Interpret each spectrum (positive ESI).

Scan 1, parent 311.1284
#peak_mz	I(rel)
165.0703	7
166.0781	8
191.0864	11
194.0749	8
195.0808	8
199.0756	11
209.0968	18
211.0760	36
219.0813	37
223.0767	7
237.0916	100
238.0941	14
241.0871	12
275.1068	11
Ion formula C19H19O4+; adduct and structure open. Retention time: 3.5 min.
Fragment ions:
  165.0703: C13H9+
  191.0864: C15H11+
  195.0808: C14H11O+
  199.0756: C13H11O2+
  209.0968: C15H13O+
  211.0760: C14H11O2+
  219.0813: C16H11O+ (loss of C3H8O3)
  223.0767: C15H11O2+ (loss of C4H8O2)
  237.0916: C16H13O2+ (loss of C3H6O2)
  241.0871: C15H13O3+ (loss of C4H6O)
  275.1068: C19H15O2+ (loss of 2 H2O)

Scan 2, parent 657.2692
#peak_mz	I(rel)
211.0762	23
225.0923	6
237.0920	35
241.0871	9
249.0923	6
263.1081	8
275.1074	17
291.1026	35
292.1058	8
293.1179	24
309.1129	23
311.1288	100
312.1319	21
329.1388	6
Ion formula C38H41O10+; adduct and structure open. Retention time: 3.5 min.
Fragment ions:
  211.0762: C14H11O2+
  225.0923: C15H13O2+
  237.0920: C16H13O2+
  241.0871: C15H13O3+
  249.0923: C17H13O2+
  263.1081: C18H15O2+
  275.1074: C19H15O2+
  291.1026: C19H15O3+
  293.1179: C19H17O3+
  309.1129: C19H17O4+
  311.1288: C19H19O4+
  329.1388: C19H21O5+

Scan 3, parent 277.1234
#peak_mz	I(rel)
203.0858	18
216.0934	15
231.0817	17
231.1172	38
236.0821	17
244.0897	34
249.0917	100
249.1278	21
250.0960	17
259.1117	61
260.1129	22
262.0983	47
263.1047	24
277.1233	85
Ion formula C19H17O2+; adduct and structure open. Retention time: 4.2 min.
Fragment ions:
  203.0858: C16H11+ (loss of C3H6O2)
  231.0817: C17H11O+ (loss of C2H6O)
  231.1172: C18H15+ (loss of CH2O2)
  249.0917: C17H13O2+ (loss of C2H4)
  249.1278: C18H17O+ (loss of CO)
  259.1117: C19H15O+ (loss of H2O)
  263.1047: C18H15O2+ (loss of CH2)
  277.1233: precursor

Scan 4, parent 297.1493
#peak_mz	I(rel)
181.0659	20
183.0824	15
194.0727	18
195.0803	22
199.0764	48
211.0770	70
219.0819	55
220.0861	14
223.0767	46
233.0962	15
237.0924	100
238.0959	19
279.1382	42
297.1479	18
Ion formula C19H21O3+; adduct and structure open. Retention time: 4.3 min.
Fragment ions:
  181.0659: C13H9O+
  183.0824: C13H11O+
  195.0803: C14H11O+
  199.0764: C13H11O2+ (loss of C6H10O)
  211.0770: C14H11O2+ (loss of C5H10O)
  219.0819: C16H11O+ (loss of C3H10O2)
  223.0767: C15H11O2+ (loss of C4H10O)
  233.0962: C17H13O+ (loss of C2H8O2)
  237.0924: C16H13O2+ (loss of C3H8O)
  279.1382: C19H19O2+ (loss of H2O)
  297.1479: precursor

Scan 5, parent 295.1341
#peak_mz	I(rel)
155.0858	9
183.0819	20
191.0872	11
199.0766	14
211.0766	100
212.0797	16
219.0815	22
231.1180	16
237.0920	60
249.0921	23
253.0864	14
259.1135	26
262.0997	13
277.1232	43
Ion formula C19H19O3+; adduct and structure open. Retention time: 4.1 min.
Fragment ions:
  155.0858: C12H11+
  183.0819: C13H11O+
  191.0872: C15H11+
  199.0766: C13H11O2+ (loss of C6H8O)
  211.0766: C14H11O2+ (loss of C5H8O)
  219.0815: C16H11O+ (loss of C3H8O2)
  231.1180: C18H15+ (loss of CH2O2 + H2O)
  237.0920: C16H13O2+ (loss of C3H6O)
  249.0921: C17H13O2+ (loss of C2H6O)
  253.0864: C16H13O3+ (loss of C3H6)
  259.1135: C19H15O+ (loss of 2 H2O)
  277.1232: C19H17O2+ (loss of H2O)

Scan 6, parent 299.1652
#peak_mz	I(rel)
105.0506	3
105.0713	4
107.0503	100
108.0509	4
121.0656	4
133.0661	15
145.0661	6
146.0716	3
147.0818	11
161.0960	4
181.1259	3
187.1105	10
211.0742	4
Ion formula C19H23O3+; adduct and structure open. Retention time: 3.9 min.
Fragment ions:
  105.0713: C8H9+
  107.0503: C7H7O+
  133.0661: C9H9O+
  145.0661: C10H9O+
  147.0818: C10H11O+
  161.0960: C11H13O+
  187.1105: C13H15O+
  211.0742: C14H11O2+ (loss of C5H12O)
Ranked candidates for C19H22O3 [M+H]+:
  1,7-bis(4-hydroxyphenyl)-(6E)-6-hepten-3-ol, Oc1ccc(C=CCCC(O)CCc2ccc(O)cc2)cc1, p=0.15
  Oc1ccc(CCC2CCCC(c3ccc(O)cc3)O2)cc1, p=0.09
  not listed, p=0.76

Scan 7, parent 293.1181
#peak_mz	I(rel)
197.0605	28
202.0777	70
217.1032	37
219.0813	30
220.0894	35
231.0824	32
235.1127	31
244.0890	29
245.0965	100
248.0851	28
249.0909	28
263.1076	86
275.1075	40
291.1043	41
Ion formula C19H17O3+; adduct and structure open. Retention time: 3.5 min.
Fragment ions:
  197.0605: C13H9O2+ (loss of C6H8O)
  217.1032: C17H13+ (loss of C2H4O3)
  219.0813: C16H11O+ (loss of C3H6O2)
  231.0824: C17H11O+ (loss of C2H6O2)
  235.1127: C17H15O+ (loss of C2H2O2)
  245.0965: C18H13O+ (loss of CH4O2)
  249.0909: C17H13O2+ (loss of C2H4O)
  263.1076: C18H15O2+ (loss of CH2O)
  275.1075: C19H15O2+ (loss of H2O)

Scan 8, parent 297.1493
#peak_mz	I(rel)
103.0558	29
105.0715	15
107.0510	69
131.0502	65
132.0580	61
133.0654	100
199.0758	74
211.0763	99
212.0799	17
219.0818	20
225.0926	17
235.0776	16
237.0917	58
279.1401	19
Ion formula C19H21O3+; adduct and structure open. Retention time: 3.4 min.
Fragment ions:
  103.0558: C8H7+
  105.0715: C8H9+
  107.0510: C7H7O+
  131.0502: C9H7O+
  133.0654: C9H9O+
  199.0758: C13H11O2+ (loss of C6H10O)
  211.0763: C14H11O2+ (loss of C5H10O)
  219.0818: C16H11O+ (loss of C3H10O2)
  225.0926: C15H13O2+ (loss of C4H8O)
  235.0776: C16H11O2+ (loss of C3H10O)
  237.0917: C16H13O2+ (loss of C3H8O)
  279.1401: C19H19O2+ (loss of H2O)

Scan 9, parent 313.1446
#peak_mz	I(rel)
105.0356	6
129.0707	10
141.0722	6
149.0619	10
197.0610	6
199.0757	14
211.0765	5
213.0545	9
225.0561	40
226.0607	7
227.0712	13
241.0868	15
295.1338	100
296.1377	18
Ion formula C19H21O4+; adduct and structure open. Retention time: 4.6 min.
Fragment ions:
  105.0356: C7H5O+
  129.0707: C10H9+
  197.0610: C13H9O2+
  199.0757: C13H11O2+
  211.0765: C14H11O2+
  213.0545: C13H9O3+
  225.0561: C14H9O3+ (loss of C5H12O)
  227.0712: C14H11O3+ (loss of C5H10O)
  241.0868: C15H13O3+ (loss of C4H8O)
  295.1338: C19H19O3+ (loss of H2O)

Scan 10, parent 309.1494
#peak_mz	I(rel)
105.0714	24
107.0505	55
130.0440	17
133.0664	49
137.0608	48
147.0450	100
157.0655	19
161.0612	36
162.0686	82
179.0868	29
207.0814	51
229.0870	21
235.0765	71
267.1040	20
Best ion formula, uncertain: C20H21O3+. Retention time: 5.3 min.
Fragment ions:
  105.0714: C8H9+
  107.0505: C7H7O+
  133.0664: C9H9O+
  137.0608: C8H9O2+
  147.0450: C9H7O2+
  157.0655: C11H9O+
  161.0612: C10H9O2+
  179.0868: C14H11+
  207.0814: C15H11O+
  229.0870: C14H13O3+ (loss of C6H8)
  235.0765: C16H11O2+ (loss of C4H10O)
  267.1040: C17H15O3+ (loss of C3H6)

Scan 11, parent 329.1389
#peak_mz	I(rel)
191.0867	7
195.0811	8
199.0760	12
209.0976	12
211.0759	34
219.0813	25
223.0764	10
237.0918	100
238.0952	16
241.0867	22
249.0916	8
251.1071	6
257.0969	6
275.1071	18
Likely formula C19H20O5 ([M+H]+, ion C19H21O5+). Retention time: 3.5 min.
Fragment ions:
  191.0867: C15H11+
  195.0811: C14H11O+
  199.0760: C13H11O2+
  209.0976: C15H13O+
  211.0759: C14H11O2+
  219.0813: C16H11O+
  223.0764: C15H11O2+
  237.0918: C16H13O2+ (loss of C3H8O3)
  241.0867: C15H13O3+ (loss of C4H8O2)
  249.0916: C17H13O2+ (loss of C2H8O3)
  251.1071: C17H15O2+ (loss of C2H6O3)
  257.0969: C19H13O+ (loss of H8O4)
  275.1071: C19H15O2+ (loss of 3 H2O)

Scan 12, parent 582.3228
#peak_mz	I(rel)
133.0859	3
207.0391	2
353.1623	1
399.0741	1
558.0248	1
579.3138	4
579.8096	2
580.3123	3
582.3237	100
No confident match or formula. Retention time: 4.0 min.

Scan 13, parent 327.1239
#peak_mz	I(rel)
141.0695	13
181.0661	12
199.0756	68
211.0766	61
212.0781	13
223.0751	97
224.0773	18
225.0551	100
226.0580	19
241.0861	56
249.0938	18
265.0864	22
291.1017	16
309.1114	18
Ion formula C19H19O5+; adduct and structure open. Retention time: 3.9 min.
Fragment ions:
  141.0695: C11H9+
  181.0661: C13H9O+
  199.0756: C13H11O2+
  211.0766: C14H11O2+
  223.0751: C15H11O2+
  225.0551: C14H9O3+
  241.0861: C15H13O3+ (loss of C4H6O2)
  249.0938: C17H13O2+ (loss of C2H6O3)
  265.0864: C17H13O3+ (loss of C2H6O2)
  291.1017: C19H15O3+ (loss of 2 H2O)
  309.1114: C19H17O4+ (loss of H2O)

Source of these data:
Organism: Homo sapiens
Instrument: maXis
Preparation in this study: Swabs extracted in 90% ethanol; samples injected in 50% MeOH with 1 uM sulfadimethoxine; C18 reversed-phase UHPLC on a Bruker maXis Impact, positive mode MS/MS.
This injection: method: C18 RP-UHPLC, positive, Bruker maXis Impact; treatment: before probiotic supplement; material: rectal swab; clinical group: pregnant
Data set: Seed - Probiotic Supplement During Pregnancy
